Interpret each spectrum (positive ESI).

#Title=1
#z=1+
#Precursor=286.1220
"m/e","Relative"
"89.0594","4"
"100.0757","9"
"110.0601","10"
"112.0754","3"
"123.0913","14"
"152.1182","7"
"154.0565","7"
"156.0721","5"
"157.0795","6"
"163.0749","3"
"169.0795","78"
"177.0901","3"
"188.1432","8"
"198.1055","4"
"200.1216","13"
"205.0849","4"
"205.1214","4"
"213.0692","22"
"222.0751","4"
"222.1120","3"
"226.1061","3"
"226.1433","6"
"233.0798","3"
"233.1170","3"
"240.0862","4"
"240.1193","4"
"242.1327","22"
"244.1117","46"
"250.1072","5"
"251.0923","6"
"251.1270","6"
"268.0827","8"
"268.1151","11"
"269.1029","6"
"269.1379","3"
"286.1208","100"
Ion C12H20N3O3S+, likely [M+H]+ of C12H19N3O3S; structure open. RT 1.7 min.
Chance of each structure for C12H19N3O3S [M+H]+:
- CSc1c(CC(C(=O)[O-])N(C)C(C)=O)[n+](C)cn1C (in silico) (0.20)
- something else (0.80)
Assigned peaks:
- 286.1208 precursor
- 244.1117 C10H18N3O2S+ (loss of C2H2O)
- 242.1327 C11H20N3OS+ (loss of CO2)
- 226.1433 C12H20NO3+ (loss of N2S)
- 222.1120 C12H16NO3+ (loss of H4N2S)
- 213.0692 C9H13N2O2S+ (loss of C3H7NO)
- 200.1216 C9H18N3S+ (loss of C3H2O3)
- 198.1055 C9H16N3S+ (loss of C3H4O3)
- 169.0795 C8H13N2S+
- 163.0749 C10H11O2+
- 157.0795 C7H13N2S+
- 152.1182 C8H14N3+
- 123.0913 C7H11N2+
- 112.0754 C6H10NO+
- 110.0601 C6H8NO+
- 100.0757 C5H10NO+

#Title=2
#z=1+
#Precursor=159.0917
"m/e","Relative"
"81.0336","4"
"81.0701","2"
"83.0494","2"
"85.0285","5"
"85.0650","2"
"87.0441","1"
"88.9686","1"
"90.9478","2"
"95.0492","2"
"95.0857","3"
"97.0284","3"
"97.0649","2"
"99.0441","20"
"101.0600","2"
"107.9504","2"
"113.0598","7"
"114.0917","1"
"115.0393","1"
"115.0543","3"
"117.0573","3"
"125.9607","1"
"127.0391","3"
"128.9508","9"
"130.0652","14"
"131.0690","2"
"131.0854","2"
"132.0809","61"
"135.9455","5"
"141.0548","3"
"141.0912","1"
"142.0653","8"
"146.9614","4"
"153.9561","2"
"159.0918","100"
Composition C10H11N2+; not identified further. RT 2.3 min.
Assigned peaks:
- 159.0918 precursor
- 142.0653 C10H8N+ (loss of NH3)
- 132.0809 C9H10N+ (loss of HCN)
- 130.0652 C9H8N+ (loss of CH3N)
- 115.0543 C9H7+ (loss of CH4N2)

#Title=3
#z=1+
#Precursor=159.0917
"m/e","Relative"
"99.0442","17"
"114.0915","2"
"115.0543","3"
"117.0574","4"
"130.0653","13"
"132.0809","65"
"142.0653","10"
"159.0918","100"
Ion C10H11N2+, likely [M+H]+ of C10H10N2; structure open. RT 2.6 min.
Chance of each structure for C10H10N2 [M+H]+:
- 1,2,3,4-tetrahydropyrrolo[2,3-b]indole, c1ccc2c3c([nH]c2c1)NCC3 (0.15)
- something else (0.85)
Assigned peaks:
- 159.0918 precursor
- 142.0653 C10H8N+ (loss of NH3)
- 132.0809 C9H10N+ (loss of HCN)
- 130.0653 C9H8N+ (loss of CH3N)
- 115.0543 C9H7+ (loss of CH4N2)

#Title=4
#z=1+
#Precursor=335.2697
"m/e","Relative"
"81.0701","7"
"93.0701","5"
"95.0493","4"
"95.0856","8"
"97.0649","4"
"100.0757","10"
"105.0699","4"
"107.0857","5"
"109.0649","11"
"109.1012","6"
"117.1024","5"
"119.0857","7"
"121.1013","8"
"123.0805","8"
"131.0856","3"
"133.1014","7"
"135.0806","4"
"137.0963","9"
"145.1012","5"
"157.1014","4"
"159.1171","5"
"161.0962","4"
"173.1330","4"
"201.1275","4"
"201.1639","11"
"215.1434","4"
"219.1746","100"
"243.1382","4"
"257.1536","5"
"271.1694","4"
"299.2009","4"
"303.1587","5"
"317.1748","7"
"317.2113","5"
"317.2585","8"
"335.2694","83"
Ion formula probably C20H35N2O2+. RT 9.1 min.
Assigned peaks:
- 335.2694 precursor
- 317.2585 C20H33N2O+ (loss of H2O)
- 219.1746 C15H23O+
- 201.1639 C15H21+
- 173.1330 C13H17+
- 159.1171 C12H15+
- 157.1014 C12H13+
- 145.1012 C11H13+
- 137.0963 C9H13O+
- 133.1014 C10H13+
- 123.0805 C8H11O+
- 121.1013 C9H13+
- 119.0857 C9H11+
- 117.1024 C5H13N2O+
- 109.1012 C8H13+
- 109.0649 C7H9O+
- 107.0857 C8H11+
- 100.0757 C5H10NO+
- 95.0856 C7H11+
- 93.0701 C7H9+
- 81.0701 C6H9+

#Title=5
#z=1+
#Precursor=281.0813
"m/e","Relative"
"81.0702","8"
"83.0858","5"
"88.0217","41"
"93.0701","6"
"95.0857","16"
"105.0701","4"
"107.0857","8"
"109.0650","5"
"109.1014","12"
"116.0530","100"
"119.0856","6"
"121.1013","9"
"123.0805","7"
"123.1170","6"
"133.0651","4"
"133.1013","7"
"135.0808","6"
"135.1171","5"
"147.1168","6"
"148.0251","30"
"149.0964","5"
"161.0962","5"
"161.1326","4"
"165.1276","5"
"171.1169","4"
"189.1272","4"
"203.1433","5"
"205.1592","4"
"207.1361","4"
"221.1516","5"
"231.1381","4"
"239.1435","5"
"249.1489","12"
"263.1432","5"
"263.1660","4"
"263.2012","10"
Ion C10H21N2OS3+, likely [M+H]+ of C10H20N2OS3; structure open. RT 9.9 min.
Chance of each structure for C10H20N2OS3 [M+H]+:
- S-(diethylcarbamothioylsulfanyl) N,N-diethylcarbamothioate, CCN(CC)C(=O)SSC(=S)N(CC)CC (0.27)
- something else (0.73)
Assigned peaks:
- 149.0964 C10H13O+
- 148.0251 C5H10NS2+
- 135.1171 C10H15+
- 135.0808 C9H11O+
- 133.1013 C10H13+
- 123.1170 C9H15+
- 123.0805 C8H11O+
- 121.1013 C9H13+
- 119.0856 C9H11+
- 116.0530 C5H10NS+
- 109.1014 C8H13+
- 109.0650 C7H9O+
- 107.0857 C8H11+
- 105.0701 C8H9+
- 95.0857 C7H11+
- 93.0701 C7H9+
- 88.0217 C3H6NS+
- 83.0858 C6H11+
- 81.0702 C6H9+

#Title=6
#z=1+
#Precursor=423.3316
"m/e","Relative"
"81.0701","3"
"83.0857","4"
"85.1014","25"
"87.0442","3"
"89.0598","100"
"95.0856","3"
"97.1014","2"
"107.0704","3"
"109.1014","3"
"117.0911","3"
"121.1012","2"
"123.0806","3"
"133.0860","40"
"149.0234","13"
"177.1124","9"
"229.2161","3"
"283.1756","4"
Composition C22H47O7+; not identified further. Class: Organooxygen compounds. RT 10.4 min.
Assigned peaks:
- 177.1124 C8H17O4+
- 133.0860 C6H13O3+
- 89.0598 C4H9O2+
- 85.1014 C6H13+
- 83.0857 C6H11+

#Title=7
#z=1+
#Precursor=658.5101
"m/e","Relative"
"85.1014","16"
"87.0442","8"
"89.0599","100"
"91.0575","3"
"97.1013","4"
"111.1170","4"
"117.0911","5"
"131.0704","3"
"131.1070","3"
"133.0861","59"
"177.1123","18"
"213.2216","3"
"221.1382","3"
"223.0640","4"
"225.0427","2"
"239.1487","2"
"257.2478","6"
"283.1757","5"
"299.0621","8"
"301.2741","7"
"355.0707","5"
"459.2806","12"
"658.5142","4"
Level 3: related to the [M+NH4]+ ion of Polidocanol, CCCCCCCCCCCCOCCOCCOCCOCCOCCOCCOCCOCCOCCO, with +C3H6O (+58.0419 Da). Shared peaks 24, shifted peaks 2. Formula C33H68O11, [M+NH4]+. The scaffold is a hypothesis. RT 11.1 min.
Assigned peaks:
- 658.5142 precursor
- 301.2741 C18H37O3+
- 283.1757 C12H27O7+
- 257.2478 C16H33O2+
- 239.1487 C10H23O6+
- 221.1382 C10H21O5+
- 213.2216 C14H29O+
- 177.1123 C8H17O4+
- 133.0861 C6H13O3+
- 131.1070 C7H15O2+
- 131.0704 C6H11O3+
- 117.0911 C6H13O2+
- 111.1170 C8H15+
- 97.1013 C7H13+
- 89.0599 C4H9O2+
- 87.0442 C4H7O2+
- 85.1014 C6H13+

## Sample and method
Source given for the study: environmental samples
Mass spectrometer: Q Exactive
Study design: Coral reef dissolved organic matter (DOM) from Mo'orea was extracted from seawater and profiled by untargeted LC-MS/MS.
Material: seawater DOM (PPL extract)
Method: Q Exactive LC-MS/MS, PPL extract
Setting: coral reef, Mo'orea
Data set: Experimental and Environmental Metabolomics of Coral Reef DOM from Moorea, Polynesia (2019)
